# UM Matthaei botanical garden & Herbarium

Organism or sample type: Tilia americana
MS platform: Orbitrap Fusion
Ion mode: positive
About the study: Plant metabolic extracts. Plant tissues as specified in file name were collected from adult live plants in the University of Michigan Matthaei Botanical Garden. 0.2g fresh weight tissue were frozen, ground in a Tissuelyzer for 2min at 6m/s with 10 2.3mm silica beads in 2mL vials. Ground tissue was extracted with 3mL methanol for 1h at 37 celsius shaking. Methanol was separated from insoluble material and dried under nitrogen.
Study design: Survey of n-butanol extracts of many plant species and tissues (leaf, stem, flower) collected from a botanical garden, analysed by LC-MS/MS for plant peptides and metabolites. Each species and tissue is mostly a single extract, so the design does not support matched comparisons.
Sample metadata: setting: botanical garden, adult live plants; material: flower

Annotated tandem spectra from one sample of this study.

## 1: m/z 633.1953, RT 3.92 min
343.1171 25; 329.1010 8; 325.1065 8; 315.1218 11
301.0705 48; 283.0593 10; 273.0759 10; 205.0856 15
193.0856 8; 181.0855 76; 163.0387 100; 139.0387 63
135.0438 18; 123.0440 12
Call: Ion C34H33O12+, likely [M+H]+ of C34H32O12; structure open.
Assigned peaks: 123.0440 C7H7O2+ | 135.0438 C8H7O2+ | 139.0387 C7H7O3+ | 163.0387 C9H7O3+ | 181.0855 C10H13O3+ | 193.0856 C11H13O3+ | 205.0856 C12H13O3+ | 273.0759 C15H13O5+ | 283.0593 C16H11O5+ | 301.0705 C16H13O6+ | 315.1218 C18H19O5+ | 325.1065 C19H17O5+ | 329.1010 C18H17O6+ | 343.1171 C19H19O6+

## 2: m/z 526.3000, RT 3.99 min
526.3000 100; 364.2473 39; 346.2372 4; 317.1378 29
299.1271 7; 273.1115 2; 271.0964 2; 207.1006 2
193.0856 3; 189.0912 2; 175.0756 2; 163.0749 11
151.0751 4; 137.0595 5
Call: Not annotated.

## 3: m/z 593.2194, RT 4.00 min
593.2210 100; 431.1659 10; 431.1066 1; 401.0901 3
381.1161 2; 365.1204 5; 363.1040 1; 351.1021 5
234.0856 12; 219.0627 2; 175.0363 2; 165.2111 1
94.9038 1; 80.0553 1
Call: Ion C27H38NaO13+, likely [M+Na]+ of C27H38O13; structure open. Class: Lignan glycosides.
Assigned peaks: 175.0363 C8H8NaO3+ | 219.0627 C10H12NaO4+ | 234.0856 C11H15NaO4+• | 363.1040 C16H20NaO8+ | 365.1204 C16H22NaO8+ | 381.1161 C16H22NaO9+ | 431.1659 C21H28NaO8+ | 593.2210 C27H38NaO13+ precursor
Ranked candidates for C27H38O13 [M+Na]+: COc1cc(C(O)C(CO)Oc2c(OC)cc(CCCO)cc2OC)ccc1OC1OC(CO)C(O)C(O)C1O 0.43 | none of these 0.57

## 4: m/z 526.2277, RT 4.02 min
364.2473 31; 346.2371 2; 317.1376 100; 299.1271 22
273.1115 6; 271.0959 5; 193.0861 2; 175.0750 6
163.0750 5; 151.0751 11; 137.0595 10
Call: Ion formula C25H36NO11+; adduct and structure open. Class: 2-arylbenzofuran flavonoids.
Assigned peaks: 137.0595 C8H9O2+ | 151.0751 C9H11O2+ | 163.0750 C10H11O2+ | 175.0750 C11H11O2+ | 271.0959 C16H15O4+ | 273.1115 C16H17O4+ | 299.1271 C18H19O4+ | 317.1376 C18H21O5+ | 364.2473 C21H34NO4+

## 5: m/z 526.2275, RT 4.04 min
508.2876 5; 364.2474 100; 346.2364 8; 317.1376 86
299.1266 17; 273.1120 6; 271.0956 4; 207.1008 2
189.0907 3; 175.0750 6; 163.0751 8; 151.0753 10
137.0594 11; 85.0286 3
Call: Ion formula C25H36NO11+; adduct and structure open. Class: 2-arylbenzofuran flavonoids.
Assigned peaks: 137.0594 C8H9O2+ | 151.0753 C9H11O2+ | 163.0751 C10H11O2+ | 175.0750 C11H11O2+ | 273.1120 C16H17O4+ | 299.1266 C18H19O4+ | 317.1376 C18H21O5+ | 346.2364 C21H32NO3+ | 364.2474 C21H34NO4+

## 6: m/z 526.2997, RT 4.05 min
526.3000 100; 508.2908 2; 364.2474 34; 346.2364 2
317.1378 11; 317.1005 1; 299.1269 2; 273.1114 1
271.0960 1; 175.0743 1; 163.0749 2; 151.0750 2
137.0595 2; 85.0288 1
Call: Unassigned.

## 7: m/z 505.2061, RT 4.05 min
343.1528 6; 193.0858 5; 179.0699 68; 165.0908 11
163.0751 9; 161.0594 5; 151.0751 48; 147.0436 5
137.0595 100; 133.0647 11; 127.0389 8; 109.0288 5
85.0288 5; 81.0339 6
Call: Ion formula C26H33O10+; adduct and structure open.
Assigned peaks: 81.0339 C5H5O+ | 85.0288 C4H5O2+ | 109.0288 C6H5O2+ | 127.0389 C6H7O3+ | 133.0647 C9H9O+ | 137.0595 C8H9O2+ | 147.0436 C9H7O2+ | 151.0751 C9H11O2+ | 161.0594 C10H9O2+ | 163.0751 C10H11O2+ | 165.0908 C10H13O2+ | 179.0699 C10H11O3+ | 193.0858 C11H13O3+ | 343.1528 C20H23O5+

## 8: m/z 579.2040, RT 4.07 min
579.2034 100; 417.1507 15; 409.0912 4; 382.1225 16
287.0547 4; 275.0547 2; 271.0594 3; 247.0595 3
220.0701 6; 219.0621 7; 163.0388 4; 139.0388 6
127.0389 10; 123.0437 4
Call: Ion C26H36NaO13+, likely [M+Na]+ of C26H36O13; structure open. Class: Lignan glycosides.
Assigned peaks: 123.0437 C7H7O2+ | 127.0389 C6H7O3+ | 139.0388 C7H7O3+ | 163.0388 C9H7O3+ | 219.0621 C10H12NaO4+ | 220.0701 C10H13NaO4+• | 247.0595 C13H11O5+ | 271.0594 C15H11O5+ | 275.0547 C14H11O6+ | 287.0547 C15H11O6+ | 382.1225 C16H23NaO9+• | 417.1507 C20H26NaO8+ | 579.2034 C26H36NaO13+ precursor

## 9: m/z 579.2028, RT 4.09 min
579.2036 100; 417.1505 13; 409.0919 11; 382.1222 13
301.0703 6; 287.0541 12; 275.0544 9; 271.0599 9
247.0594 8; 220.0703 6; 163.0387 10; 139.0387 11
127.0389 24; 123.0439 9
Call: Ion C26H36NaO13+, likely [M+Na]+ of C26H36O13; structure open. Class: Lignan glycosides.
Assigned peaks: 123.0439 C7H7O2+ | 127.0389 C6H7O3+ | 139.0387 C7H7O3+ | 163.0387 C9H7O3+ | 220.0703 C10H13NaO4+• | 247.0594 C13H11O5+ | 271.0599 C15H11O5+ | 275.0544 C14H11O6+ | 301.0703 C16H13O6+ | 382.1222 C16H23NaO9+• | 417.1505 C20H26NaO8+ | 579.2036 C26H36NaO13+ precursor

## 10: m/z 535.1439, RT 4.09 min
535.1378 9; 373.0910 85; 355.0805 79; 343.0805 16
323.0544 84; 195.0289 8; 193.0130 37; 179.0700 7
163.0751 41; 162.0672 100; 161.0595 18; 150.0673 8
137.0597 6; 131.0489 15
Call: Ion C25H27O13+, likely [M+H]+ of C25H26O13; structure open. Class: Coumarinolignans.
Assigned peaks: 131.0489 C9H7O+ | 137.0597 C8H9O2+ | 161.0595 C10H9O2+ | 162.0672 C10H10O2+• | 163.0751 C10H11O2+ | 179.0700 C10H11O3+ | 193.0130 C9H5O5+ | 195.0289 C9H7O5+ | 323.0544 C18H11O6+ | 343.0805 C18H15O7+ | 355.0805 C19H15O7+ | 373.0910 C19H17O8+

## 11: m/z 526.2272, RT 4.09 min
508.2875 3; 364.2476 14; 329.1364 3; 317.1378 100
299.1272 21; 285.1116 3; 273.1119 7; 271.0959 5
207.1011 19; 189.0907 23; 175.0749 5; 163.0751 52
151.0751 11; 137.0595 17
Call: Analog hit: a known compound | COc1ccc(C2Oc3c(OC)cc(CCCO)cc3C2COC2OC(CO)C(O)C(O)C2O)cc1OC | [M+NH4]+ | delta -28.0313 | -C2H4. Ion C25H36NO11+, neutral C25H32O11. Treat the relationship as a lead only.
Assigned peaks: 137.0595 C8H9O2+ | 151.0751 C9H11O2+ | 163.0751 C10H11O2+ | 175.0749 C11H11O2+ | 189.0907 C12H13O2+ | 207.1011 C12H15O3+ | 271.0959 C16H15O4+ | 273.1119 C16H17O4+ | 299.1272 C18H19O4+ | 317.1378 C18H21O5+

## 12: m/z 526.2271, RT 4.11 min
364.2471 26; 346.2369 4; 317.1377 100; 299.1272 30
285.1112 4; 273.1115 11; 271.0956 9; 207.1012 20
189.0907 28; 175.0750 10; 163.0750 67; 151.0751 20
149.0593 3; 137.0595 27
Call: Ion formula C25H36NO11+; adduct and structure open. Class: 2-arylbenzofuran flavonoids.
Assigned peaks: 137.0595 C8H9O2+ | 151.0751 C9H11O2+ | 163.0750 C10H11O2+ | 175.0750 C11H11O2+ | 189.0907 C12H13O2+ | 207.1012 C12H15O3+ | 271.0956 C16H15O4+ | 273.1115 C16H17O4+ | 299.1272 C18H19O4+ | 317.1377 C18H21O5+ | 346.2369 C21H32NO3+ | 364.2471 C21H34NO4+

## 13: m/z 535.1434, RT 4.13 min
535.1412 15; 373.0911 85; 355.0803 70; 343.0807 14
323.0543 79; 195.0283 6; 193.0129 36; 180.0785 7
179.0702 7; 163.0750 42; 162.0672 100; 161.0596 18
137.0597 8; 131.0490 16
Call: Ion C25H27O13+, likely [M+H]+ of C25H26O13; structure open. Class: Coumarinolignans.
Assigned peaks: 131.0490 C9H7O+ | 137.0597 C8H9O2+ | 161.0596 C10H9O2+ | 162.0672 C10H10O2+• | 163.0750 C10H11O2+ | 179.0702 C10H11O3+ | 193.0129 C9H5O5+ | 195.0283 C9H7O5+ | 323.0543 C18H11O6+ | 343.0807 C18H15O7+ | 355.0803 C19H15O7+ | 373.0911 C19H17O8+ | 535.1412 C25H27O13+ precursor

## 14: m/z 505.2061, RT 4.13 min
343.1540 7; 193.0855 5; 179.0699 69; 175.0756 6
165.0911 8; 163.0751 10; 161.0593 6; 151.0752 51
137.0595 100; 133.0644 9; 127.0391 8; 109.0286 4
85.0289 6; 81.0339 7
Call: Ion formula C26H33O10+; adduct and structure open.
Assigned peaks: 81.0339 C5H5O+ | 85.0289 C4H5O2+ | 109.0286 C6H5O2+ | 127.0391 C6H7O3+ | 133.0644 C9H9O+ | 137.0595 C8H9O2+ | 151.0752 C9H11O2+ | 161.0593 C10H9O2+ | 163.0751 C10H11O2+ | 165.0911 C10H13O2+ | 175.0756 C11H11O2+ | 179.0699 C10H11O3+ | 193.0855 C11H13O3+ | 343.1540 C20H23O5+

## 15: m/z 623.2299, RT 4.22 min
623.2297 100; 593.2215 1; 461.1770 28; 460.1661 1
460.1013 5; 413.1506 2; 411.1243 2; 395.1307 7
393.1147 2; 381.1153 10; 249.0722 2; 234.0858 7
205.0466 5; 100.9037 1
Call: Ion C28H40NaO14+, likely [M+Na]+ of C28H40O14; structure open. Class: Lignan glycosides.
Assigned peaks: 205.0466 C9H10NaO4+ | 234.0858 C11H15NaO4+• | 381.1153 C16H22NaO9+ | 393.1147 C17H22NaO9+ | 395.1307 C17H24NaO9+ | 461.1770 C22H30NaO9+ | 593.2215 C27H38NaO13+ loss of CH2O | 623.2297 C28H40NaO14+ precursor
Ranked candidates for C28H40O14 [M+Na]+: COc1cc(CCCO)cc(OC)c1OC(CO)C(O)c1cc(OC)c(OC2OC(CO)C(O)C(O)C2O)c(OC)c1 (in silico) 0.16 | none of these 0.84

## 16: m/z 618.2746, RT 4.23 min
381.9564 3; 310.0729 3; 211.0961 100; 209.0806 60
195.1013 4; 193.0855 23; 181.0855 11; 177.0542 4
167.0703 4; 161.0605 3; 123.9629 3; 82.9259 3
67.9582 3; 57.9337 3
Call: Ion C28H44NO14+, likely [M+NH4]+ of C28H40O14; structure open. Class: Lignan glycosides.
Assigned peaks: 167.0703 C9H11O3+ | 177.0542 C10H9O3+ | 181.0855 C10H13O3+ | 193.0855 C11H13O3+ | 195.1013 C11H15O3+ | 209.0806 C11H13O4+ | 211.0961 C11H15O4+
Ranked candidates for C28H40O14 [M+NH4]+: COc1cc(C(OC2OC(CO)C(O)C(O)C2O)C(CO)Oc2c(OC)cc(CCCO)cc2OC)cc(OC)c1O (in silico) 0.06 | COc1cc(CCCO)cc(OC)c1OC(CO)C(O)c1cc(OC)c(OC2OC(CO)C(O)C(O)C2O)c(OC)c1 (in silico) 0.04 | COc1cc(C(O)C(COC2OC(CO)C(O)C(O)C2O)Oc2c(OC)cc(CCCO)cc2OC)cc(OC)c1O (in silico) 0.03 | none of these 0.87

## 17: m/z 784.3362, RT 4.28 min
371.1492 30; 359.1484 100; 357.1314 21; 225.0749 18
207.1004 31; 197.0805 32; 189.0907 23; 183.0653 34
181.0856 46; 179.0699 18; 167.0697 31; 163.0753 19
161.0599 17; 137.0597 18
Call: Not annotated.

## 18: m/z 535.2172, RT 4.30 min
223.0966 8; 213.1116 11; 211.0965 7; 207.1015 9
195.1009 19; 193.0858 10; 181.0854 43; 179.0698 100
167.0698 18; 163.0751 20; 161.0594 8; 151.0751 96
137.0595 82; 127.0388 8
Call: Ion formula C27H35O11+; adduct and structure open.
Assigned peaks: 127.0388 C6H7O3+ | 137.0595 C8H9O2+ | 151.0751 C9H11O2+ | 161.0594 C10H9O2+ | 163.0751 C10H11O2+ | 167.0698 C9H11O3+ | 179.0698 C10H11O3+ | 181.0854 C10H13O3+ | 193.0858 C11H13O3+ | 195.1009 C11H15O3+ | 207.1015 C12H15O3+ | 211.0965 C11H15O4+ | 213.1116 C11H17O4+ | 223.0966 C12H15O4+

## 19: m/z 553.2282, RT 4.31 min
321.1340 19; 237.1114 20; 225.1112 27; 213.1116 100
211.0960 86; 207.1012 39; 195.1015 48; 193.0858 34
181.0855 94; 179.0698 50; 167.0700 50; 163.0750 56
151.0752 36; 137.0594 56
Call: Ion formula C27H37O12+; adduct and structure open.
Assigned peaks: 137.0594 C8H9O2+ | 151.0752 C9H11O2+ | 163.0750 C10H11O2+ | 167.0700 C9H11O3+ | 179.0698 C10H11O3+ | 181.0855 C10H13O3+ | 193.0858 C11H13O3+ | 195.1015 C11H15O3+ | 207.1012 C12H15O3+ | 211.0960 C11H15O4+ | 213.1116 C11H17O4+ | 225.1112 C12H17O4+ | 237.1114 C13H17O4+ | 321.1340 C17H21O6+

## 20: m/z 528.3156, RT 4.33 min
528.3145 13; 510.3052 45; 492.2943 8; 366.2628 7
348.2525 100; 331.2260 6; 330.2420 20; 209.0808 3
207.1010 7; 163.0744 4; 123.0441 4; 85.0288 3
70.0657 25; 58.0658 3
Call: Tentative composition C27H46NO9+.
Assigned peaks: 70.0657 C4H8N+ | 123.0441 C7H7O2+ | 207.1010 C12H15O3+ | 330.2420 C21H32NO2+ | 331.2260 C21H31O3+ | 348.2525 C21H34NO3+ | 366.2628 C21H36NO4+ | 492.2943 C27H42NO7+ loss of 2 H2O | 510.3052 C27H44NO8+ loss of H2O | 528.3145 C27H46NO9+ precursor

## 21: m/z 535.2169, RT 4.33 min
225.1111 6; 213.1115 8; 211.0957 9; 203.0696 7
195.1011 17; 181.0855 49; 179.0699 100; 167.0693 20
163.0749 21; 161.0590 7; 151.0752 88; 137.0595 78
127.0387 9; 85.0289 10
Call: Ion formula C27H35O11+; adduct and structure open.
Assigned peaks: 85.0289 C4H5O2+ | 127.0387 C6H7O3+ | 137.0595 C8H9O2+ | 151.0752 C9H11O2+ | 161.0590 C10H9O2+ | 163.0749 C10H11O2+ | 179.0699 C10H11O3+ | 181.0855 C10H13O3+ | 195.1011 C11H15O3+ | 203.0696 C12H11O3+ | 211.0957 C11H15O4+ | 213.1115 C11H17O4+

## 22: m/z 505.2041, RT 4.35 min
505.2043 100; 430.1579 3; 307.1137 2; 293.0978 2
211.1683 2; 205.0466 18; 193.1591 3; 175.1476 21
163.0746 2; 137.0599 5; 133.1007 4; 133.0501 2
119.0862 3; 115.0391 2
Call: Ion C24H34NaO10+, likely [M+Na]+ of C24H34O10; structure open.
Assigned peaks: 115.0391 C5H7O3+ | 119.0862 C9H11+ | 133.0501 C5H9O4+ | 133.1007 C10H13+ | 137.0599 C8H9O2+ | 163.0746 C10H11O2+ | 175.1476 C13H19+ | 193.1591 C13H21O+ | 205.0466 C9H10NaO4+ | 505.2043 C24H34NaO10+ precursor
Ranked candidates for C24H34O10 [M+Na]+: COc1cc(C(O)C(CO)Oc2c(OC)cc(CCCO)cc2OC)ccc1OC(CO)CO 0.07 | COc1cc(CCCO)cc(OC(CO)C(O)c2cc(OC)c(OC(CO)CO)c(OC)c2)c1 0.03 | none of these 0.90

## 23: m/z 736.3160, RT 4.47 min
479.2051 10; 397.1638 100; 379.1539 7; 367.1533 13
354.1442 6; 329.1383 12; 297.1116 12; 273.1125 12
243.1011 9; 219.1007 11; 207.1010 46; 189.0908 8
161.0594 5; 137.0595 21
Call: Ion C36H50NO15+, likely [M+NH4]+ of C36H46O15; structure open.
Assigned peaks: 137.0595 C8H9O2+ | 161.0594 C10H9O2+ | 189.0908 C12H13O2+ | 207.1010 C12H15O3+ | 219.1007 C13H15O3+ | 243.1011 C15H15O3+ | 273.1125 C16H17O4+ | 297.1116 C18H17O4+ | 329.1383 C19H21O5+ | 367.1533 C22H23O5+ | 379.1539 C23H23O5+ | 397.1638 C23H25O6+ | 479.2051 C28H31O7+

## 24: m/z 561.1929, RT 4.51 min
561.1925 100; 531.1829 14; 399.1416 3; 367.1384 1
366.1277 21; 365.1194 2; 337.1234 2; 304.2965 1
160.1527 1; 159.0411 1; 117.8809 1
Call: Ion C26H34NaO12+, likely [M+Na]+ of C26H34O12; structure open.
Assigned peaks: 159.0411 C8H8NaO2+ | 365.1194 C16H22NaO8+ | 366.1277 C16H23NaO8+• | 399.1416 C20H24NaO7+ | 531.1829 C25H32NaO11+ loss of CH2O | 561.1925 C26H34NaO12+ precursor
Ranked candidates for C26H34O12 [M+Na]+: COc1cc(C(=O)C(CO)Oc2ccc(CCCOC3OC(CO)C(O)C(O)C3O)cc2OC)ccc1O (in silico) 0.14 | none of these 0.86

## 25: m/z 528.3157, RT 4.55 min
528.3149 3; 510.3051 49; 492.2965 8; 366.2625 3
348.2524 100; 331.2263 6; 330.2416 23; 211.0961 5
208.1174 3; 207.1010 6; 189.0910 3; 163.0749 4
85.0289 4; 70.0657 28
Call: Tentative composition C27H46NO9+.
Assigned peaks: 70.0657 C4H8N+ | 207.1010 C12H15O3+ | 211.0961 C11H15O4+ | 330.2416 C21H32NO2+ | 331.2263 C21H31O3+ | 348.2524 C21H34NO3+ | 492.2965 C27H42NO7+ loss of 2 H2O | 510.3051 C27H44NO8+ loss of H2O | 528.3149 C27H46NO9+ precursor

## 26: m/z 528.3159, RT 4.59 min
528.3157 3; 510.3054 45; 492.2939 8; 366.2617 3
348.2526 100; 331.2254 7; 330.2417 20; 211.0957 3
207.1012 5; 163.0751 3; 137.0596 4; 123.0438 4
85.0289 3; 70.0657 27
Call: Tentative composition C27H46NO9+.
Assigned peaks: 70.0657 C4H8N+ | 123.0438 C7H7O2+ | 137.0596 C8H9O2+ | 207.1012 C12H15O3+ | 330.2417 C21H32NO2+ | 331.2254 C21H31O3+ | 348.2526 C21H34NO3+ | 492.2939 C27H42NO7+ loss of 2 H2O | 510.3054 C27H44NO8+ loss of H2O | 528.3157 C27H46NO9+ precursor

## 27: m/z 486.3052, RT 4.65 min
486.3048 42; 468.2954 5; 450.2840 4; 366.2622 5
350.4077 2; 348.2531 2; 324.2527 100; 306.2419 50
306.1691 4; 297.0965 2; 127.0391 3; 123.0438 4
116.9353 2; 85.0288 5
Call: Ion C25H44NO8+, likely [M+H]+ of C25H43NO8; structure open.
Assigned peaks: 85.0288 C4H5O2+ | 306.2419 C19H32NO2+ | 324.2527 C19H34NO3+ | 450.2840 C25H40NO6+ loss of 2 H2O | 468.2954 C25H42NO7+ loss of H2O | 486.3048 C25H44NO8+ precursor

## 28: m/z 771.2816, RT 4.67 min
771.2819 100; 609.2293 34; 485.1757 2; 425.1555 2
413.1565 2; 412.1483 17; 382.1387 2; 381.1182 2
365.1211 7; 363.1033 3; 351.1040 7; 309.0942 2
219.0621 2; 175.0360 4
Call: Ion C37H48NaO16+, likely [M+Na]+ of C37H48O16; structure open.
Assigned peaks: 175.0360 C8H8NaO3+ | 219.0621 C10H12NaO4+ | 309.0942 C13H18NaO7+ | 351.1040 C15H20NaO8+ | 363.1033 C25H15O3+ | 365.1211 C16H22NaO8+ | 381.1182 C18H21O9+ | 413.1565 C21H26NaO7+ | 425.1555 C22H26NaO7+ | 609.2293 C31H38NaO11+ | 771.2819 C37H48NaO16+ precursor
Ranked candidates for C37H48O16 [M+Na]+: COc1cc(C(O)C(CO)Oc2c(OC)cc(C3Oc4c(OC)cc(CCCO)cc4C3CO)cc2OC)ccc1OC1OC(CO)C(O)C(O)C1O (in silico) 0.13 | COc1cc(CC2COC(c3cc(OC)c(OC(CO)C(O)c4ccc(OC5OC(CO)C(O)C(O)C5O)c(OC)c4)c(OC)c3)C2CO)ccc1O (in silico) 0.07 | none of these 0.80

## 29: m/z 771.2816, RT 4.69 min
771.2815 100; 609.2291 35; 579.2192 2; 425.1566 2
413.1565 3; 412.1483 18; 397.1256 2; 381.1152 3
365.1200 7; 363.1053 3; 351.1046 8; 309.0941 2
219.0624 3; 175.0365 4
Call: Ion C37H48NaO16+, likely [M+Na]+ of C37H48O16; structure open.
Assigned peaks: 175.0365 C8H8NaO3+ | 219.0624 C10H12NaO4+ | 309.0941 C13H18NaO7+ | 351.1046 C15H20NaO8+ | 363.1053 C16H20NaO8+ | 365.1200 C16H22NaO8+ | 381.1152 C16H22NaO9+ | 397.1256 C20H22NaO7+ | 413.1565 C21H26NaO7+ | 425.1566 C22H26NaO7+ | 579.2192 C30H36NaO10+ | 609.2291 C31H38NaO11+ | 771.2815 C37H48NaO16+ precursor
Ranked candidates for C37H48O16 [M+Na]+: COc1cc(C(O)C(CO)Oc2c(OC)cc(C3Oc4c(OC)cc(CCCO)cc4C3CO)cc2OC)ccc1OC1OC(CO)C(O)C(O)C1O (in silico) 0.13 | COc1cc(CC2COC(c3cc(OC)c(OC(CO)C(O)c4ccc(OC5OC(CO)C(O)C(O)C5O)c(OC)c4)c(OC)c3)C2CO)ccc1O (in silico) 0.07 | none of these 0.80

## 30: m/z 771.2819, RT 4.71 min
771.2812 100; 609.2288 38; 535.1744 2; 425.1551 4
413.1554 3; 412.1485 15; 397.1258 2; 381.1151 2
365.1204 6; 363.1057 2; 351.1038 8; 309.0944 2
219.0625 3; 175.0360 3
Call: Ion C37H48NaO16+, likely [M+Na]+ of C37H48O16; structure open.
Assigned peaks: 175.0360 C8H8NaO3+ | 219.0625 C10H12NaO4+ | 309.0944 C13H18NaO7+ | 363.1057 C16H20NaO8+ | 365.1204 C16H22NaO8+ | 381.1151 C16H22NaO9+ | 397.1258 C20H22NaO7+ | 412.1485 C21H25NaO7+• | 609.2288 C31H38NaO11+ | 771.2812 C37H48NaO16+ precursor
Ranked candidates for C37H48O16 [M+Na]+: COc1cc(C(O)C(CO)Oc2c(OC)cc(C3Oc4c(OC)cc(CCCO)cc4C3CO)cc2OC)ccc1OC1OC(CO)C(O)C(O)C1O (in silico) 0.13 | COc1cc(CC2COC(c3cc(OC)c(OC(CO)C(O)c4ccc(OC5OC(CO)C(O)C(O)C5O)c(OC)c4)c(OC)c3)C2CO)ccc1O (in silico) 0.07 | none of these 0.80
